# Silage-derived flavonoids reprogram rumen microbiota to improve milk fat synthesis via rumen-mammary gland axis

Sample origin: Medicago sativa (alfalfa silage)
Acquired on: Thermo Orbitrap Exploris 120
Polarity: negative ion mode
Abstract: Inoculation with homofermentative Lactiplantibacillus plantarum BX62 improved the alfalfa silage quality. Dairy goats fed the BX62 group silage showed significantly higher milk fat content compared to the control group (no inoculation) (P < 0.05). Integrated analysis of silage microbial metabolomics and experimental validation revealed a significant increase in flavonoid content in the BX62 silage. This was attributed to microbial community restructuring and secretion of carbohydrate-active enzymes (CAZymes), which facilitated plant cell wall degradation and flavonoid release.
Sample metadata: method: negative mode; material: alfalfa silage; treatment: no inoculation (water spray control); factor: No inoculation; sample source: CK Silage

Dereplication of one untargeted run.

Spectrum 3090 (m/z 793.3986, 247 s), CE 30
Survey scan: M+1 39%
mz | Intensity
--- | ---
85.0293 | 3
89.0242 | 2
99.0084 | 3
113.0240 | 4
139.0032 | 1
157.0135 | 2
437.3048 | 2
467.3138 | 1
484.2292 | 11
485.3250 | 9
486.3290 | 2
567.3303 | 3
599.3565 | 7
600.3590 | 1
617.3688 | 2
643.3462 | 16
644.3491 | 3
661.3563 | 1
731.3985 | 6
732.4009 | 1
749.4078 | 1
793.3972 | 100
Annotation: C41H61O15-; most likely C41H62O15 as [M-H]-. No structure assigned.

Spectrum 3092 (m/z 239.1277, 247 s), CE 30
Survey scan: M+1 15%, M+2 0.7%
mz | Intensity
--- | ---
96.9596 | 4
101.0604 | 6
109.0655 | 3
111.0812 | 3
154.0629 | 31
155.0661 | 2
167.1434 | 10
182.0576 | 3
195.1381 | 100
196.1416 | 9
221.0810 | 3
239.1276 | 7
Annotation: C13H19O4-; most likely C13H20O4 as [M-H]-. No structure assigned.
Structure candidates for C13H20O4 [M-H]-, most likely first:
- CC(C)CC(=O)C1=C(O)C(CC(C)C)OC1=O 7%
- CC(C)(C)C(=O)C1(O)OC(=O)C=C1C(C)(C)C (in silico) 7%
- not listed 86%

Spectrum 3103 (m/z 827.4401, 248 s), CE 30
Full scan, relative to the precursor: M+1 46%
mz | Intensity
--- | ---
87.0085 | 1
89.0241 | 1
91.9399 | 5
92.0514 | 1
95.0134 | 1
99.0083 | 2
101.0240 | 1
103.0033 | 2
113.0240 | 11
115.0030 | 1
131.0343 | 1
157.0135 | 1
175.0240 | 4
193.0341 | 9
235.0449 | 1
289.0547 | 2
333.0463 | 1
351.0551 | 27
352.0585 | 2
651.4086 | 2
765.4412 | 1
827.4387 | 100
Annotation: C42H67O16-; most likely C42H68O16 as [M-H]-. No structure assigned.

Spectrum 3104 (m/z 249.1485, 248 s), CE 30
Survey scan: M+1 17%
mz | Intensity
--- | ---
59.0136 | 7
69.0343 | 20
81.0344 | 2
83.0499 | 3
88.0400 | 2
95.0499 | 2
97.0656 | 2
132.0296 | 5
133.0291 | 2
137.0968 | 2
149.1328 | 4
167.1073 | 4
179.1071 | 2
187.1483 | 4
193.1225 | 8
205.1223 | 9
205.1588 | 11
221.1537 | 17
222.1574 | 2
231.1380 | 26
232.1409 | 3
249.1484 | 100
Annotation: The ion is C15H21O3-. Likely class: Fatty Acyls.

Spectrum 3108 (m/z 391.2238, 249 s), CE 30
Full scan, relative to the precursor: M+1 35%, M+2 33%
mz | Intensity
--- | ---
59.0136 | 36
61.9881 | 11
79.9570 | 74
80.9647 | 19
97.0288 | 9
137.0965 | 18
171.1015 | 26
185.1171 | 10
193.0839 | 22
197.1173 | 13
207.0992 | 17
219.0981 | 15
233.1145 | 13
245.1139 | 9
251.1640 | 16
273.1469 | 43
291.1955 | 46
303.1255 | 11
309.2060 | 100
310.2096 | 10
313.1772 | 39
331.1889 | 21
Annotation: The ion is C20H36ClO5-. This ion alone may not settle the call.

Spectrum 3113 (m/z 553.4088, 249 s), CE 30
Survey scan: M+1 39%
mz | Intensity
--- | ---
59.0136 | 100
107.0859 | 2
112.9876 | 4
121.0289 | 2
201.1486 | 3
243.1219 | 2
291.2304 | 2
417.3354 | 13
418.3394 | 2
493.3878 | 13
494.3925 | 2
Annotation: Tentative composition C32H57O7-.

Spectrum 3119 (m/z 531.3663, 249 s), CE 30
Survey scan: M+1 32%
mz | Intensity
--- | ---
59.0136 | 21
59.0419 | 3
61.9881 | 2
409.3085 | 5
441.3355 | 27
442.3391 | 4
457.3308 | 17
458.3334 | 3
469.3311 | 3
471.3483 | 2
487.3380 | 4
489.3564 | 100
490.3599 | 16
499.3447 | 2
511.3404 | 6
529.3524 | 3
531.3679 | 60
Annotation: The ion is C32H51O6-.

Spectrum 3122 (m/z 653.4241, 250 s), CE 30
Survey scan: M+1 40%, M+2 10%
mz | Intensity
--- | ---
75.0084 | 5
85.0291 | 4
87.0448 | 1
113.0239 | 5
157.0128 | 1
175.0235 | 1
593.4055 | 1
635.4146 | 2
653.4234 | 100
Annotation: The ion is C36H61O10-.

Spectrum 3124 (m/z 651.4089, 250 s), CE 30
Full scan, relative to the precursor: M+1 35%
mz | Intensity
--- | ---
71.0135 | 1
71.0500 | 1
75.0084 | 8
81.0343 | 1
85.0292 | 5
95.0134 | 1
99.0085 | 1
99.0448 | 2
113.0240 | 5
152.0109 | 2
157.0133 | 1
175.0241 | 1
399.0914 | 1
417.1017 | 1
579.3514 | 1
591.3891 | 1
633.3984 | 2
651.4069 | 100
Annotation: C36H59O10-; most likely C36H60O10 as [M-H]-. No structure assigned.

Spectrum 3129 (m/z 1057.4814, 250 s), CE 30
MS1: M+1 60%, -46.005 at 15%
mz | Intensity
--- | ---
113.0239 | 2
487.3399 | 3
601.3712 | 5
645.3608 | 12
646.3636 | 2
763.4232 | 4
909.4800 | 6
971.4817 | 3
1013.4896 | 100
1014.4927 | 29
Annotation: The ion is C51H77O23-.

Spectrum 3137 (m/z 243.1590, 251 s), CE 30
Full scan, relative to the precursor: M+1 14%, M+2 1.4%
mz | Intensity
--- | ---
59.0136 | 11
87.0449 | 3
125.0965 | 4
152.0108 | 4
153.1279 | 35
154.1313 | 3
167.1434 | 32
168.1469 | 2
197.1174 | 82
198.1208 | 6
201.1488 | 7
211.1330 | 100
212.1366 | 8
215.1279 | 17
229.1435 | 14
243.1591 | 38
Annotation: C13H23O4-; most likely C13H24O4 as [M-H]-. No structure assigned.
Structure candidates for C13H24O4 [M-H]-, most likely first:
- 12-methoxy-12-oxododecanoic acid, COC(=O)CCCCCCCCCCC(=O)O 13%
- not listed 87%

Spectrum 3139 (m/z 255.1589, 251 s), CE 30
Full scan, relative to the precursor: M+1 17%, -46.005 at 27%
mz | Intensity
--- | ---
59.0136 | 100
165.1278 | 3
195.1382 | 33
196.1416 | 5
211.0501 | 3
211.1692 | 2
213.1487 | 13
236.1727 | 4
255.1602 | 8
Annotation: The ion is C14H23O4-.

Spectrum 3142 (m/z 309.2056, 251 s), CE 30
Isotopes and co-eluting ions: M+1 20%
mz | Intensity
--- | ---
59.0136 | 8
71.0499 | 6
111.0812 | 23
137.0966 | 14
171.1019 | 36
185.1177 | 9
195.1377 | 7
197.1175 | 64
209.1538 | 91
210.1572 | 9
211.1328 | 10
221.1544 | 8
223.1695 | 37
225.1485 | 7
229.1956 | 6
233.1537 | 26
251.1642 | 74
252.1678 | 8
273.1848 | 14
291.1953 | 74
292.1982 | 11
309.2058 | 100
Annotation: The ion is C18H29O4-.

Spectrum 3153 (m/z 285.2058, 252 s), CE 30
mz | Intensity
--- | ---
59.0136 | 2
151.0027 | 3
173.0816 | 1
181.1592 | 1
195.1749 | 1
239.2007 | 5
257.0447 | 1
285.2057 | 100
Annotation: The ion is C16H29O4-.

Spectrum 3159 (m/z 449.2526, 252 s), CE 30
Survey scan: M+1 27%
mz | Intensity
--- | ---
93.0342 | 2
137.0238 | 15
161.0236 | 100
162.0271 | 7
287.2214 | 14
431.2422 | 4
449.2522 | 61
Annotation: C25H37O7-; most likely C25H38O7 as [M-H]-. No structure assigned. Likely class: Cinnamic acids and derivatives.

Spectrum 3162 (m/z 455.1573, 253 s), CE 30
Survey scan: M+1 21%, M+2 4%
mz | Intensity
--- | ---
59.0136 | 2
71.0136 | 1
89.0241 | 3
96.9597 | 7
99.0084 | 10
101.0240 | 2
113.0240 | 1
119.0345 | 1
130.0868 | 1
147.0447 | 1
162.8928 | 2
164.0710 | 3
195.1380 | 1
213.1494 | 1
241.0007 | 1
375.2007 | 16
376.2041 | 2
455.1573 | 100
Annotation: C18H31O11S-; most likely C18H32O11S as [M-H]-. No structure assigned. Likely class: Fatty Acyls.

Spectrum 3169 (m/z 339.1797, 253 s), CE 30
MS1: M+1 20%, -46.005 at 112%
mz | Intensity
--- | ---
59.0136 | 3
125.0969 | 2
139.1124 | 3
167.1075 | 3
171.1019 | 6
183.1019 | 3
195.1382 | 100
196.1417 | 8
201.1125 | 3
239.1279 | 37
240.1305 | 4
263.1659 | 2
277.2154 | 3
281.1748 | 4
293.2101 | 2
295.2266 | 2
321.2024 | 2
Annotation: The ion is C18H27O6-.

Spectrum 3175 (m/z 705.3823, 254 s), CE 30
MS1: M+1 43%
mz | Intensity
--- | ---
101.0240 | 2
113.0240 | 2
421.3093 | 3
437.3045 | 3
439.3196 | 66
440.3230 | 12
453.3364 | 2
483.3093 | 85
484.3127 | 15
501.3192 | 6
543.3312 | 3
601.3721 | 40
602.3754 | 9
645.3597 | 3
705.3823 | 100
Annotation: C38H57O12-; most likely C38H58O12 as [M-H]-. No structure assigned.

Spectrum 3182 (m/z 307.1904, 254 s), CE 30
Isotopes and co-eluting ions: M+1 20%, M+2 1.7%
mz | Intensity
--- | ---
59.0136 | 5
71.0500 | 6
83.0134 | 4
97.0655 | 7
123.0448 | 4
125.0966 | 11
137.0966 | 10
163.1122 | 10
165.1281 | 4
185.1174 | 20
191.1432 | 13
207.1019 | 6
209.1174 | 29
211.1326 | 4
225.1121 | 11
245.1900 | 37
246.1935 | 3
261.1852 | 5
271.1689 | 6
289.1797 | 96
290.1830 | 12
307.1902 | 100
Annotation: The ion is C18H27O4-.

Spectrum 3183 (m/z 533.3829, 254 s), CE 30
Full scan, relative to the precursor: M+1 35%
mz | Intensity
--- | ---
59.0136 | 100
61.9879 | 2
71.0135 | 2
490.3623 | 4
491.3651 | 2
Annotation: The ion is C32H53O6-.

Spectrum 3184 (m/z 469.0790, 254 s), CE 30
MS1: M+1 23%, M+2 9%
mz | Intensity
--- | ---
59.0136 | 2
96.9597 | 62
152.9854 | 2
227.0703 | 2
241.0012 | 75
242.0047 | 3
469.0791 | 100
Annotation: C20H21O11S-; most likely C20H22O11S as [M-H]-. No structure assigned.

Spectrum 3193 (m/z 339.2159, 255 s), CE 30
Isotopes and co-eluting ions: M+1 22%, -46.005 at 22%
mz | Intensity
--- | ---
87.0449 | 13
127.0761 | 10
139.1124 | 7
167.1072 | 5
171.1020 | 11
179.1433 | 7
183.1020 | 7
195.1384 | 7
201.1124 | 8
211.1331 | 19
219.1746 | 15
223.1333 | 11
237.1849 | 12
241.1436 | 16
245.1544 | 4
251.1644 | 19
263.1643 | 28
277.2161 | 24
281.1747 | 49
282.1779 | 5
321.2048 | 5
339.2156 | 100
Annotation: The ion is C19H31O5-.

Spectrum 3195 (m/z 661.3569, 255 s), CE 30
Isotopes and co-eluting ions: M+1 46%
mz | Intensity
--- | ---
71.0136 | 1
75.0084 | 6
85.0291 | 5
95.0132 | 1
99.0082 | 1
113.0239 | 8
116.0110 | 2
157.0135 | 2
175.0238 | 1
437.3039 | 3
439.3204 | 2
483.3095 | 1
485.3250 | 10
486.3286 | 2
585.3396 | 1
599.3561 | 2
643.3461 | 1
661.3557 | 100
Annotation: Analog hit: Olean-12-en-28-oic acid, 3-(beta-D-glucopyranuronosyloxy)-23-hydroxy-, (3beta,5xi,9xi,18xi)- | CC1(C)CCC2(C(=O)O)CCC3(C)C(=CCC4C5(C)CCC(OC6OC(C(=O)O)C(O)C(O)C6O)C(C)(CO)C5CCC43C)C2C1 | [M-H]- | delta +13.9793 | +O -H2. Likely C36H54O11, observed as [M-H]-. Probably CH2 oxidized to a carbonyl; the site is not known. The scaffold is a hypothesis.

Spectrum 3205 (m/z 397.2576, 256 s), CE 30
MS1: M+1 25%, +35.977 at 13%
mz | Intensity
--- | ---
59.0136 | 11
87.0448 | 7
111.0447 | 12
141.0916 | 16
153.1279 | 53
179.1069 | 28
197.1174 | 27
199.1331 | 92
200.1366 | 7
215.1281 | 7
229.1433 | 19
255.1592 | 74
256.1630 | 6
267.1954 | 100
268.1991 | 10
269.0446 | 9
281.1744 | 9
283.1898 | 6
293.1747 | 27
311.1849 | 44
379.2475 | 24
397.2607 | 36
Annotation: C22H37O6-; most likely C22H38O6 as [M-H]-. No structure assigned.

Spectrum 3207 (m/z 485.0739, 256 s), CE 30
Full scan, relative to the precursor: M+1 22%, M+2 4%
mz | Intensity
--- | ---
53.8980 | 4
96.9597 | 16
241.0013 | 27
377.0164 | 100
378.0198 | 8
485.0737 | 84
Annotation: C20H21O12S-; most likely C20H22O12S as [M-H]-. No structure assigned.
